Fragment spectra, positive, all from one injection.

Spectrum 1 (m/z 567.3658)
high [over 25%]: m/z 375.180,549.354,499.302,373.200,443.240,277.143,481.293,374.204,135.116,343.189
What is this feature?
Ion formula probably C35H51O6+. tR 10.0 min.
Annotated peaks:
  135.116: C10H15+
  277.143: C16H21O4+
  343.189: C21H27O4+
  373.200: C22H29O5+ (C13H22O lost)
  375.180: C21H27O6+ (C14H24 lost)
  443.240: C26H35O6+ (C9H16 lost)
  481.293: C30H41O5+ (C5H10O lost)
  499.302: C30H43O6+ (C5H8 lost)
  549.354: C35H49O5+ (H2O lost)

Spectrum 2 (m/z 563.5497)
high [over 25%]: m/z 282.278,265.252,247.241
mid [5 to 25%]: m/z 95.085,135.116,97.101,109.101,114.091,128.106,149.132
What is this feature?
Ion formula C36H71N2O2+; adduct and structure open. Likely class: Fatty Acyls. tR 10.0 min.
Annotated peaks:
  95.085: C7H11+
  97.101: C7H13+
  109.101: C8H13+
  114.091: C6H12NO+
  128.106: C7H14NO+
  135.116: C10H15+
  149.132: C11H17+
  247.241: C18H31+
  265.252: C18H33O+
  282.278: C18H36NO+

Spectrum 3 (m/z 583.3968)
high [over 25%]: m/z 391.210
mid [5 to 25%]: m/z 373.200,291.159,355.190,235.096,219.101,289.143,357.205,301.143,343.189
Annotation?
Ion C36H55O6+, likely [M+H]+ of C36H54O6; structure open. tR 10.0 min.
Annotated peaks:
  219.101: C13H15O3+
  235.096: C13H15O4+
  289.143: C17H21O4+
  291.159: C17H23O4+
  301.143: C18H21O4+
  343.189: C21H27O4+
  355.190: C22H27O4+
  357.205: C22H29O4+
  373.200: C22H29O5+
  391.210: C22H31O6+ (C14H24 lost)

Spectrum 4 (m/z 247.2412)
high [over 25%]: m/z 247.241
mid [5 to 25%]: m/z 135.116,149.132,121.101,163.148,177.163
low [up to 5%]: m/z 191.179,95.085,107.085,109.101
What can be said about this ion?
Ion formula C18H31+; adduct and structure open. tR 9.9 min.
Annotated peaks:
  95.085: C7H11+ (C11H20 lost)
  107.085: C8H11+ (C10H20 lost)
  109.101: C8H13+ (C10H18 lost)
  121.101: C9H13+ (C9H18 lost)
  135.116: C10H15+ (C8H16 lost)
  149.132: C11H17+ (C7H14 lost)
  163.148: C12H19+ (C6H12 lost)
  177.163: C13H21+ (C5H10 lost)
  191.179: C14H23+ (C4H8 lost)
  247.241: C18H31+ precursor

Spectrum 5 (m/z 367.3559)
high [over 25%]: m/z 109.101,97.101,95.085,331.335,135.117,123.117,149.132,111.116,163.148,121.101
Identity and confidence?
Ion C24H47O2+, likely [M+H]+ of C24H46O2; structure open. tR 10.1 min.
Annotated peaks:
  95.085: C7H11+
  97.101: C7H13+
  109.101: C8H13+
  111.116: C8H15+
  121.101: C9H13+
  123.117: C9H15+
  135.117: C10H15+
  149.132: C11H17+
  163.148: C12H19+
  331.335: C24H43+ (2 H2O lost)

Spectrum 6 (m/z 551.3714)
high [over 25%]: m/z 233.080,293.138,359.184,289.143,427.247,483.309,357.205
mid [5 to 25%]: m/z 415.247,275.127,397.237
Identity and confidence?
Ion formula probably C35H51O5+. Likely class: Prenol lipids. tR 10.0 min.
Annotated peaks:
  233.080: C13H13O4+
  275.127: C16H19O4+
  289.143: C17H21O4+
  293.138: C16H21O5+
  357.205: C22H29O4+ (C13H22O lost)
  359.184: C21H27O5+ (C14H24 lost)
  397.237: C25H33O4+ (C10H18O lost)
  415.247: C25H35O5+ (C10H16 lost)
  427.247: C26H35O5+ (C9H16 lost)
  483.309: C30H43O5+ (C5H8 lost)

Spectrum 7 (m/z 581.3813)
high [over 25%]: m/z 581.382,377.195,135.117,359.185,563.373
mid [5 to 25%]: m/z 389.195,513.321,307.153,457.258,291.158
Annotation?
Ion formula probably C36H53O6+. tR 10.0 min.
Annotated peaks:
  135.117: C10H15+
  291.158: C17H23O4+
  307.153: C17H23O5+
  359.185: C21H27O5+
  377.195: C21H29O6+
  389.195: C22H29O6+ (C14H24 lost)
  457.258: C27H37O6+ (C9H16 lost)
  513.321: C31H45O6+ (C5H8 lost)
  563.373: C36H51O5+ (H2O lost)
  581.382: C36H53O6+ precursor

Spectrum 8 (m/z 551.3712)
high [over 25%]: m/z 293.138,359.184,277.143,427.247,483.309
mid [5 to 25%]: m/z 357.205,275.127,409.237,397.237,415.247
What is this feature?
Ion formula probably C35H51O5+. Likely class: Prenol lipids. tR 10.1 min.
Annotated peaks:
  275.127: C16H19O4+
  277.143: C16H21O4+
  293.138: C16H21O5+
  357.205: C22H29O4+ (C13H22O lost)
  359.184: C21H27O5+ (C14H24 lost)
  397.237: C25H33O4+ (C10H18O lost)
  409.237: C26H33O4+ (C9H18O lost)
  415.247: C25H35O5+ (C10H16 lost)
  427.247: C26H35O5+ (C9H16 lost)
  483.309: C30H43O5+ (C5H8 lost)

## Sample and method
Source given for the study: soil microbial community
Acquired on: LTQ Orbitrap Velos Pro
Study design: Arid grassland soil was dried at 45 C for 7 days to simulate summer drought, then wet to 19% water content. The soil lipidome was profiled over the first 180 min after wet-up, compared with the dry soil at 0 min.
Material: arid grassland soil
Method: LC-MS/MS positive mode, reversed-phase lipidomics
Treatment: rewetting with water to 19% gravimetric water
Time: 30 min after wet-up
Data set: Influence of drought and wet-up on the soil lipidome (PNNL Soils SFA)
Tags: soil lipidomics, drought, wet-up
MassIVE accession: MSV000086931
